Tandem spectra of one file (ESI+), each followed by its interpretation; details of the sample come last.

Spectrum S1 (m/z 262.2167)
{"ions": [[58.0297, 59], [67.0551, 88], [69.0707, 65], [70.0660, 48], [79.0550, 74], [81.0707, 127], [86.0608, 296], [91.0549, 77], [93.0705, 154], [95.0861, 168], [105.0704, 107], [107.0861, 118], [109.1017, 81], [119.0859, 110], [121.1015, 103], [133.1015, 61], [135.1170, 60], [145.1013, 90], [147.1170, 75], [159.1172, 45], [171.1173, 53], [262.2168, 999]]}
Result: Ion formula C17H28NO+; adduct and structure open. Collision energy 27.5.
Assigned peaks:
  58.0297 C2H4NO+
  67.0551 C5H7+
  69.0707 C5H9+
  70.0660 C4H8N+
  79.0550 C6H7+
  81.0707 C6H9+
  86.0608 C4H8NO+
  91.0549 C7H7+
  93.0705 C7H9+
  95.0861 C7H11+
  105.0704 C8H9+
  107.0861 C8H11+
  109.1017 C8H13+
  119.0859 C9H11+
  121.1015 C9H13+
  133.1015 C10H13+
  135.1170 C10H15+
  145.1013 C11H13+
  147.1170 C11H15+
  159.1172 C12H15+
  262.2168 precursor

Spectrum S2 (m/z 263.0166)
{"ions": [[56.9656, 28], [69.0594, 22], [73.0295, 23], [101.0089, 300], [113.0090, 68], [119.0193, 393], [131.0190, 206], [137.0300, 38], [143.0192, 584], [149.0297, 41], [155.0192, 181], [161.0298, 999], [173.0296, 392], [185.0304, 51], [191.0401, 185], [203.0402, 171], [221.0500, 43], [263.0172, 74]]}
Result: Unknown. Collision energy 27.5.

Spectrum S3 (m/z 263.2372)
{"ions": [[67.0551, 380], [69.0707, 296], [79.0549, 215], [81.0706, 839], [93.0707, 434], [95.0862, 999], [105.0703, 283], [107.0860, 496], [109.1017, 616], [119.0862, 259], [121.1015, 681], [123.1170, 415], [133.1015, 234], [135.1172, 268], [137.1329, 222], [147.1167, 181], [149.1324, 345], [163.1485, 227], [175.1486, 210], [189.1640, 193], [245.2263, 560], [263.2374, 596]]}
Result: Ion formula C18H31O+; adduct and structure open. Collision energy 27.5.
Assigned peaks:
  67.0551 C5H7+
  69.0707 C5H9+
  79.0549 C6H7+
  81.0706 C6H9+
  93.0707 C7H9+
  95.0862 C7H11+
  105.0703 C8H9+
  107.0860 C8H11+
  109.1017 C8H13+
  119.0862 C9H11+
  121.1015 C9H13+
  123.1170 C9H15+
  133.1015 C10H13+
  135.1172 C10H15+
  137.1329 C10H17+
  147.1167 C11H15+
  149.1324 C11H17+
  163.1485 C12H19+
  175.1486 C13H19+
  189.1640 C14H21+
  245.2263 C18H29+
  263.2374 precursor

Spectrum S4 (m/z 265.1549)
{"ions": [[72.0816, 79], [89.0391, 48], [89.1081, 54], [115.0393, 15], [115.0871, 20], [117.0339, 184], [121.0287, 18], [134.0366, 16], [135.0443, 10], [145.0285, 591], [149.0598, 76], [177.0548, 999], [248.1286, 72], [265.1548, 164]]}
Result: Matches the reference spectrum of Feruloylputrescine. Formula C14H20N2O3, ion [M+H]+, structure COc1cc(C=CC(=O)NCCCCN)ccc1O. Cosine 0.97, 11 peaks. Collision energy 27.5.
Assigned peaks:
  72.0816 C4H10N+
  89.0391 C7H5+
  89.1081 C4H13N2+
  115.0871 C5H11N2O+
  117.0339 C8H5O+
  135.0443 C8H7O2+
  145.0285 C9H5O2+
  149.0598 C9H9O2+
  177.0548 C10H9O3+ feruloyl acylium
  248.1286 C14H18NO3+
  265.1548 precursor

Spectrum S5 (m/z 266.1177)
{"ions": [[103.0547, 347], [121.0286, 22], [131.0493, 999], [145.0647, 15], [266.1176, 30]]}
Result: Ion formula C17H16NO2+; adduct and structure open. Collision energy 27.5.
Assigned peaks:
  103.0547 C8H7+
  131.0493 C9H7O+
  266.1176 precursor

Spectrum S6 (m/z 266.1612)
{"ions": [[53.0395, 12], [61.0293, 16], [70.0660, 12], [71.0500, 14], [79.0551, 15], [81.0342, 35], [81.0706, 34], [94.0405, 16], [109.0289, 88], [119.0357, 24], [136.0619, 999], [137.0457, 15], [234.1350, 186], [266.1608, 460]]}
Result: Ion C12H20N5O2+, likely [M+H]+ of C12H19N5O2; structure open. Likely class: Imidazopyrimidines. Collision energy 27.5.
Assigned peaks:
  109.0289 C6H5O2+
  136.0619 C5H6N5+
  234.1350 C11H16N5O+
  266.1608 precursor

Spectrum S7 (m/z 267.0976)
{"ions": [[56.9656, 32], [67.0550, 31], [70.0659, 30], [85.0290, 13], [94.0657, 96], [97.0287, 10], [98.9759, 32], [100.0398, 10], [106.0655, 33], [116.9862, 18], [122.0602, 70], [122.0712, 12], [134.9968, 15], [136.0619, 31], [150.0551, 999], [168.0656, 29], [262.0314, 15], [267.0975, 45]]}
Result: Ion C12H15N2O5+, likely [M+H]+ of C12H14N2O5; structure open. Collision energy 27.5.
Assigned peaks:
  94.0657 C6H8N+
  122.0602 C7H8NO+
  150.0551 C8H8NO2+
  267.0975 precursor

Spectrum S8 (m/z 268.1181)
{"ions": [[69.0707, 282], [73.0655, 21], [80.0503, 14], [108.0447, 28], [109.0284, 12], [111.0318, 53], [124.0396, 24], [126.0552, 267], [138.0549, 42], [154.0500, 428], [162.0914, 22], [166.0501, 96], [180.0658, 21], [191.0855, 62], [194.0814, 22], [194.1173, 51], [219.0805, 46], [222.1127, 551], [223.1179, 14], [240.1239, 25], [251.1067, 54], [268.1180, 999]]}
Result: Ion C13H18NO5+, likely [M+H]+ of C13H17NO5; structure open. Likely class: Carboxylic acids and derivatives. Collision energy 27.5.
Assigned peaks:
  69.0707 C5H9+
  108.0447 C6H6NO+
  124.0396 C6H6NO2+
  126.0552 C6H8NO2+
  138.0549 C7H8NO2+
  154.0500 C7H8NO3+
  166.0501 C8H8NO3+
  194.1173 C11H16NO2+
  222.1127 C12H16NO3+
  240.1239 C12H18NO4+
  268.1180 precursor

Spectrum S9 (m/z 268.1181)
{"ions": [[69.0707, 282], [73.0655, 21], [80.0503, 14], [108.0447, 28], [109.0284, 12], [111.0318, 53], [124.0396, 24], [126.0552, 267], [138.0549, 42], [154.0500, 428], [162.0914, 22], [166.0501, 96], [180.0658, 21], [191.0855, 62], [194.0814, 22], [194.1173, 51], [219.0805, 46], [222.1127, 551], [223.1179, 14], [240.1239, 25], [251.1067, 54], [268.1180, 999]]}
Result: Ion C13H18NO5+, likely [M+H]+ of C13H17NO5; structure open. Likely class: Carboxylic acids and derivatives. Collision energy 27.5.
Assigned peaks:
  69.0707 C5H9+
  108.0447 C6H6NO+
  124.0396 C6H6NO2+
  126.0552 C6H8NO2+
  138.0549 C7H8NO2+
  154.0500 C7H8NO3+
  166.0501 C8H8NO3+
  194.1173 C11H16NO2+
  222.1127 C12H16NO3+
  240.1239 C12H18NO4+
  268.1180 precursor

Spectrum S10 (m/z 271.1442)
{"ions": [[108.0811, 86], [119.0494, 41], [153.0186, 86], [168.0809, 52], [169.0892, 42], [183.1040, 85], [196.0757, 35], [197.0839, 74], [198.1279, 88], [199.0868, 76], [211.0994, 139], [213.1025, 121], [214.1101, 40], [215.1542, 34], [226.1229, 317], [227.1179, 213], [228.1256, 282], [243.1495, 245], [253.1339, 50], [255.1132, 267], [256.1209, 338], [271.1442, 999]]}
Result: Ion C16H19N2O2+, likely [M+H]+ of C16H18N2O2; structure open. Collision energy 27.5.
Assigned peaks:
  108.0811 C7H10N+
  119.0494 C8H7O+
  168.0809 C12H10N+
  169.0892 C12H11N+•
  183.1040 C13H13N+•
  196.0757 C13H10NO+
  197.0839 C13H11NO+•
  198.1279 C14H16N+
  199.0868 C12H11N2O+
  211.0994 C14H13NO+•
  213.1025 C13H13N2O+
  214.1101 C13H14N2O+•
  215.1542 C14H19N2+
  226.1229 C15H16NO+
  227.1179 C14H15N2O+
  228.1256 C14H16N2O+•
  243.1495 C15H19N2O+
  253.1339 C16H17N2O+
  255.1132 C15H15N2O2+
  256.1209 C15H16N2O2+•
  271.1442 precursor

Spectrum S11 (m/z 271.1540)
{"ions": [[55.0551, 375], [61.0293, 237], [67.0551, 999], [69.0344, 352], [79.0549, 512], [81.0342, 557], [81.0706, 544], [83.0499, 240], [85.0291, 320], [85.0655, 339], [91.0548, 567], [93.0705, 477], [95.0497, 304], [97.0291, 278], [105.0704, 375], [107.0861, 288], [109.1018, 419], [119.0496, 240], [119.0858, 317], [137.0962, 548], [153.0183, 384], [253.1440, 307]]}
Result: Ion formula C14H23O5+; adduct and structure open. Collision energy 27.5.
Assigned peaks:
  55.0551 C4H7+
  61.0293 C2H5O2+
  67.0551 C5H7+
  69.0344 C4H5O+
  79.0549 C6H7+
  81.0342 C5H5O+
  81.0706 C6H9+
  83.0499 C5H7O+
  85.0291 C4H5O2+
  85.0655 C5H9O+
  91.0548 C7H7+
  93.0705 C7H9+
  95.0497 C6H7O+
  97.0291 C5H5O2+
  105.0704 C8H9+
  107.0861 C8H11+
  109.1018 C8H13+
  119.0496 C8H7O+
  119.0858 C9H11+
  137.0962 C9H13O+
  253.1440 C14H21O4+

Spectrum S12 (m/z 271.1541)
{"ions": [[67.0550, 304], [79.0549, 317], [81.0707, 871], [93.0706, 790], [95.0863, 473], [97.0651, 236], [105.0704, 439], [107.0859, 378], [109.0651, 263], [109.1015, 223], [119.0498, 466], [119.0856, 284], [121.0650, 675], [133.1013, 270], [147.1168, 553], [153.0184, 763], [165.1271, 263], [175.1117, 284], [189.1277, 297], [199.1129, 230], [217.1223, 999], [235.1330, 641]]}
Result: Ion formula C14H23O5+; adduct and structure open. Collision energy 27.5.
Assigned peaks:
  67.0550 C5H7+
  79.0549 C6H7+
  81.0707 C6H9+
  93.0706 C7H9+
  95.0863 C7H11+
  97.0651 C6H9O+
  105.0704 C8H9+
  107.0859 C8H11+
  109.0651 C7H9O+
  109.1015 C8H13+
  119.0498 C8H7O+
  119.0856 C9H11+
  121.0650 C8H9O+
  133.1013 C10H13+
  147.1168 C11H15+
  165.1271 C11H17O+
  175.1117 C12H15O+
  189.1277 C13H17O+
  199.1129 C14H15O+
  217.1223 C14H17O2+
  235.1330 C14H19O3+

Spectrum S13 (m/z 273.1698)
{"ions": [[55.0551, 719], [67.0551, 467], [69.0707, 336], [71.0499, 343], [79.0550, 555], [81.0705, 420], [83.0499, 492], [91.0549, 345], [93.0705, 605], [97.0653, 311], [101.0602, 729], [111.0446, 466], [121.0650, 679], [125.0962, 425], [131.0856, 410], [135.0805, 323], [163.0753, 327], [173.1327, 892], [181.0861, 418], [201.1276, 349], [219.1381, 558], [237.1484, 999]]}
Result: C14H25O5+ fits the precursor and fragments; [M+H]+ of C14H24O5. Structure not assigned. Collision energy 27.5.
Assigned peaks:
  55.0551 C4H7+
  67.0551 C5H7+
  69.0707 C5H9+
  71.0499 C4H7O+
  79.0550 C6H7+
  81.0705 C6H9+
  83.0499 C5H7O+
  91.0549 C7H7+
  93.0705 C7H9+
  97.0653 C6H9O+
  101.0602 C5H9O2+
  111.0446 C6H7O2+
  121.0650 C8H9O+
  125.0962 C8H13O+
  131.0856 C10H11+
  135.0805 C9H11O+
  173.1327 C13H17+
  201.1276 C14H17O+
  219.1381 C14H19O2+
  237.1484 C14H21O3+

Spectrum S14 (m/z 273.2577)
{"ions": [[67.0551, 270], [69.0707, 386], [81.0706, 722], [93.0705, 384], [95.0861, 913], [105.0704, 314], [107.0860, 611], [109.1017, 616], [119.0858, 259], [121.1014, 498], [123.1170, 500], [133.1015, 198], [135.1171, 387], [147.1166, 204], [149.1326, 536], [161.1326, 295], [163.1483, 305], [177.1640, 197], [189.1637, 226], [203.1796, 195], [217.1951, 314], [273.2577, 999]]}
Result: Ion formula C20H33+; adduct and structure open. Collision energy 27.5.
Assigned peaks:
  67.0551 C5H7+
  69.0707 C5H9+
  81.0706 C6H9+
  93.0705 C7H9+
  95.0861 C7H11+
  105.0704 C8H9+
  107.0860 C8H11+
  109.1017 C8H13+
  119.0858 C9H11+
  121.1014 C9H13+
  123.1170 C9H15+
  133.1015 C10H13+
  135.1171 C10H15+
  147.1166 C11H15+
  149.1326 C11H17+
  161.1326 C12H17+
  163.1483 C12H19+
  177.1640 C13H21+
  189.1637 C14H21+
  203.1796 C15H23+
  217.1951 C16H25+
  273.2577 precursor

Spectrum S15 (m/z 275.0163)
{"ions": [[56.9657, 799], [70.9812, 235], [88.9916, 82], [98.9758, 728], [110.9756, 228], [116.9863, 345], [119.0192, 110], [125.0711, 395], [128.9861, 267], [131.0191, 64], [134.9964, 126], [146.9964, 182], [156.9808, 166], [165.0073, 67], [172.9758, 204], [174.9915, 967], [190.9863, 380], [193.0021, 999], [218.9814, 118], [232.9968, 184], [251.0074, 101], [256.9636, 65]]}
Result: Unassigned. Collision energy 27.5.

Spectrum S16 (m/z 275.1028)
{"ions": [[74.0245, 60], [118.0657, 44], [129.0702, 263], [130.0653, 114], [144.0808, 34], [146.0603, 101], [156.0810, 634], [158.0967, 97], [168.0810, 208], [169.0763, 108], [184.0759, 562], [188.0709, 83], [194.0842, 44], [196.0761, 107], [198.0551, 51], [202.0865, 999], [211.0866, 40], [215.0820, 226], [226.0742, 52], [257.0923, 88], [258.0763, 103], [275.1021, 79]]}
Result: Ion C14H15N2O4+; neutral C14H14N2O4, RDBE 9; structure open. Collision energy 27.5.
Assigned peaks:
  74.0245 C2H4NO2+
  118.0657 C8H8N+
  129.0702 C10H9+
  130.0653 C9H8N+
  146.0603 C9H8NO+
  156.0810 C11H10N+
  158.0967 C11H12N+
  168.0810 C12H10N+
  169.0763 C11H9N2+
  184.0759 C12H10NO+
  188.0709 C11H10NO2+
  196.0761 C13H10NO+
  198.0551 C12H8NO2+
  202.0865 C12H12NO2+
  211.0866 C13H11N2O+
  215.0820 C12H11N2O2+
  257.0923 C14H13N2O3+
  258.0763 C14H12NO4+
  275.1021 precursor

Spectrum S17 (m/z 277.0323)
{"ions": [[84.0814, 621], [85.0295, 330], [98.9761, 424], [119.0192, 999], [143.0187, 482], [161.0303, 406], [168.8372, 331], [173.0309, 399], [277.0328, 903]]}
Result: Unknown. Collision energy 27.5.

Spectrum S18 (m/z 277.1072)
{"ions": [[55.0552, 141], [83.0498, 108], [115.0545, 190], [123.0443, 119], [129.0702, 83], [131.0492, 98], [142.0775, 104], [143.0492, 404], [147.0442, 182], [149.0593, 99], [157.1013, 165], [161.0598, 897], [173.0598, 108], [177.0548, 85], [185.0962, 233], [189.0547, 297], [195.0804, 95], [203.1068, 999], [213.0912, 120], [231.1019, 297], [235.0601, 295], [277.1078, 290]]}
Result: Ion formula C15H17O5+; adduct and structure open. Collision energy 27.5.
Assigned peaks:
  55.0552 C4H7+
  83.0498 C5H7O+
  115.0545 C9H7+
  123.0443 C7H7O2+
  129.0702 C10H9+
  131.0492 C9H7O+
  142.0775 C11H10+•
  143.0492 C10H7O+
  147.0442 C9H7O2+
  149.0593 C9H9O2+
  157.1013 C12H13+
  161.0598 C10H9O2+
  173.0598 C11H9O2+
  177.0548 C10H9O3+
  185.0962 C13H13O+
  189.0547 C11H9O3+
  195.0804 C14H11O+
  203.1068 C13H15O2+
  213.0912 C14H13O2+
  231.1019 C14H15O3+
  235.0601 C12H11O5+
  277.1078 precursor

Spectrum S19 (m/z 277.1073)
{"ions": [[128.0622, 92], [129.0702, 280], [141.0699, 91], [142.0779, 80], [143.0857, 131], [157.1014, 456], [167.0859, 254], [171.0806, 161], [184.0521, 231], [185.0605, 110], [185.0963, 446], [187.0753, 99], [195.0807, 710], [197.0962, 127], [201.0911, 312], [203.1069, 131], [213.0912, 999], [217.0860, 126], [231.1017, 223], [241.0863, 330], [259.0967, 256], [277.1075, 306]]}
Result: Ion formula C15H17O5+; adduct and structure open. Collision energy 27.5.
Assigned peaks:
  129.0702 C10H9+
  141.0699 C11H9+
  143.0857 C11H11+
  157.1014 C12H13+
  167.0859 C13H11+
  171.0806 C12H11O+
  184.0521 C12H8O2+•
  185.0605 C12H9O2+
  185.0963 C13H13O+
  187.0753 C12H11O2+
  195.0807 C14H11O+
  197.0962 C14H13O+
  201.0911 C13H13O2+
  203.1069 C13H15O2+
  213.0912 C14H13O2+
  217.0860 C13H13O3+
  231.1017 C14H15O3+
  241.0863 C15H13O3+
  259.0967 C15H15O4+
  277.1075 precursor

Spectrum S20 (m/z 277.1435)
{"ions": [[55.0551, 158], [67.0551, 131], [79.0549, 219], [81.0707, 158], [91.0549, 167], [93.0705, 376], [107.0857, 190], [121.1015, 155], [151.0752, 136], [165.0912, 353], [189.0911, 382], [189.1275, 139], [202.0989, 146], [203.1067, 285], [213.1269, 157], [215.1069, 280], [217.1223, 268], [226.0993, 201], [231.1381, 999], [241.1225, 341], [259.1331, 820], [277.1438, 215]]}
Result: Ion C16H21O4+, likely [M+H]+ of C16H20O4; structure open. Collision energy 27.5.
Ranked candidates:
  CC1=C(C)C(=O)C(CCC2(C)CCC(=O)O2)=C(C)C1=O as [M+H]+ (0.21)
  CC(=CCC1=C(C)C(=O)C(C)=C(C)C1=O)CCC(=O)O as [M+H]+ (0.16)
  Tocopheronic acid, CC1=C(C)C(=O)C(CCC(C)(O)CCC(=O)O)=C(C)C1=O as [M+H-H2O]+ (0.07)
  other (0.56)
Assigned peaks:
  55.0551 C4H7+
  67.0551 C5H7+
  79.0549 C6H7+
  81.0707 C6H9+
  91.0549 C7H7+
  93.0705 C7H9+
  107.0857 C8H11+
  121.1015 C9H13+
  151.0752 C9H11O2+
  165.0912 C10H13O2+
  189.0911 C12H13O2+
  189.1275 C13H17O+
  202.0989 C13H14O2+•
  203.1067 C13H15O2+
  215.1069 C14H15O2+
  217.1223 C14H17O2+
  226.0993 C15H14O2+•
  231.1381 C15H19O2+
  241.1225 C16H17O2+
  259.1331 C16H19O3+
  277.1438 precursor

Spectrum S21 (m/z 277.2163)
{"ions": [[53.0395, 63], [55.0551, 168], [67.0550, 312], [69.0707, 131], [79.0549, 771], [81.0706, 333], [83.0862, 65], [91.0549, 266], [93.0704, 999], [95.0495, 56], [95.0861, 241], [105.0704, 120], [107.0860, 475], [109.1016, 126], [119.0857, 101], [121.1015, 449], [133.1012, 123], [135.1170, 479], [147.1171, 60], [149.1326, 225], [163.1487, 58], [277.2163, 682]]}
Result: Ion formula C18H29O2+; adduct and structure open. Collision energy 27.5.
Assigned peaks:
  53.0395 C4H5+
  55.0551 C4H7+
  67.0550 C5H7+
  69.0707 C5H9+
  79.0549 C6H7+
  81.0706 C6H9+
  83.0862 C6H11+
  91.0549 C7H7+
  93.0704 C7H9+
  95.0495 C6H7O+
  95.0861 C7H11+
  105.0704 C8H9+
  107.0860 C8H11+
  109.1016 C8H13+
  119.0857 C9H11+
  121.1015 C9H13+
  133.1012 C10H13+
  135.1170 C10H15+
  147.1171 C11H15+
  149.1326 C11H17+
  163.1487 C12H19+
  277.2163 precursor

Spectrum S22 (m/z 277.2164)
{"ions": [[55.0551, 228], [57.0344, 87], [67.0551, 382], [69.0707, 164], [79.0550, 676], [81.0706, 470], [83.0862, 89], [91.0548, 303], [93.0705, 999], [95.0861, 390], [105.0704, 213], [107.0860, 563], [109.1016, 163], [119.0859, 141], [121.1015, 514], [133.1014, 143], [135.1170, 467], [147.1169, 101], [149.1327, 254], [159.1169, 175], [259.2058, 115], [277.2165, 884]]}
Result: Ion formula C18H29O2+; adduct and structure open. Likely class: Fatty Acyls. Collision energy 27.5.
Assigned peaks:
  55.0551 C4H7+
  57.0344 C3H5O+
  67.0551 C5H7+
  69.0707 C5H9+
  79.0550 C6H7+
  81.0706 C6H9+
  83.0862 C6H11+
  91.0548 C7H7+
  93.0705 C7H9+
  95.0861 C7H11+
  105.0704 C8H9+
  107.0860 C8H11+
  109.1016 C8H13+
  119.0859 C9H11+
  121.1015 C9H13+
  133.1014 C10H13+
  135.1170 C10H15+
  147.1169 C11H15+
  149.1327 C11H17+
  159.1169 C12H15+
  259.2058 C18H27O+
  277.2165 precursor

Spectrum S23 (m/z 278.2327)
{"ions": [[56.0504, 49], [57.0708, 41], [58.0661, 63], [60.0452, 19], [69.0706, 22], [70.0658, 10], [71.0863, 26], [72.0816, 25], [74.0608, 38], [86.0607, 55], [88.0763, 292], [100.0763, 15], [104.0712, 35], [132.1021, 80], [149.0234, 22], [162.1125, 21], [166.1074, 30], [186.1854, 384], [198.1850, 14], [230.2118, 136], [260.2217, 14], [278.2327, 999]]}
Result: Ion C14H32NO4+, likely [M+H]+ of C14H31NO4; structure open. Likely class: Organonitrogen compounds. Collision energy 27.5.
Ranked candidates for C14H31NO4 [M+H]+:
  CCCCCCCC[N+]([O-])(CCO)CCOCCO (in silico) (0.18)
  3-[2,3-dihydroxypropyl(octyl)amino]propane-1,2-diol, CCCCCCCCN(CC(O)CO)CC(O)CO (0.04)
  other (0.78)
Assigned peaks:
  56.0504 C3H6N+
  57.0708 C4H9+
  58.0661 C3H8N+
  60.0452 C2H6NO+
  69.0706 C5H9+
  71.0863 C5H11+
  72.0816 C4H10N+
  74.0608 C3H8NO+
  86.0607 C4H8NO+
  88.0763 C4H10NO+
  104.0712 C4H10NO2+
  132.1021 C6H14NO2+
  162.1125 C7H16NO3+
  166.1074 C6H16NO4+
  186.1854 C11H24NO+
  230.2118 C13H28NO2+
  278.2327 precursor

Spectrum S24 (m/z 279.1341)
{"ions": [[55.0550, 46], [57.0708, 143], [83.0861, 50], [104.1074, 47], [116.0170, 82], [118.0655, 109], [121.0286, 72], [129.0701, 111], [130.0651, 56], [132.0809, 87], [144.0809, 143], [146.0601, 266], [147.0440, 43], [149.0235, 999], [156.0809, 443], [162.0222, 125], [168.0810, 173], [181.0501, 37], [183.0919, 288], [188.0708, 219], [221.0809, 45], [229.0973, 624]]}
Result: Best ion formula, uncertain: C14H19N2O4+. Collision energy 27.5.
Assigned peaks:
  55.0550 C4H7+
  57.0708 C4H9+
  83.0861 C6H11+
  104.1074 C5H14NO+
  118.0655 C8H8N+
  121.0286 C7H5O2+
  129.0701 C10H9+
  130.0651 C9H8N+
  132.0809 C9H10N+
  144.0809 C10H10N+
  146.0601 C9H8NO+
  147.0440 C9H7O2+
  149.0235 C8H5O3+
  156.0809 C11H10N+
  168.0810 C12H10N+
  183.0919 C12H11N2+
  188.0708 C11H10NO2+
  221.0809 C12H13O4+
  229.0973 C13H13N2O2+

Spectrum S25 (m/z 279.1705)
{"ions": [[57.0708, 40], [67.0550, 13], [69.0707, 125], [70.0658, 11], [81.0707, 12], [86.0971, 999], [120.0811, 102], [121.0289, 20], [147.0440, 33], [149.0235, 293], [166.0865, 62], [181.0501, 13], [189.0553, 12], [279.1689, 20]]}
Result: Ion C15H23N2O3+, likely [M+H]+ of C15H22N2O3; structure open. Collision energy 27.5.
Ranked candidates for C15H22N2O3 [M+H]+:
  H-Ile-Phe, CCC(C)C(N)C(=O)NC(Cc1ccccc1)C(=O)O (0.17)
  H-Leu-Phe-OH, CC(C)CC(N)C(=O)NC(Cc1ccccc1)C(=O)O (0.06)
  other (0.77)
Assigned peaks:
  57.0708 C4H9+
  69.0707 C5H9+
  86.0971 C5H12N+
  120.0811 C8H10N+
  149.0235 C8H5O3+
  166.0865 C9H12NO2+
  279.1689 precursor

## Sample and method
Species named by the depositors: Perilla frutescens
Mass spectrometer: Q Exactive
Dataset: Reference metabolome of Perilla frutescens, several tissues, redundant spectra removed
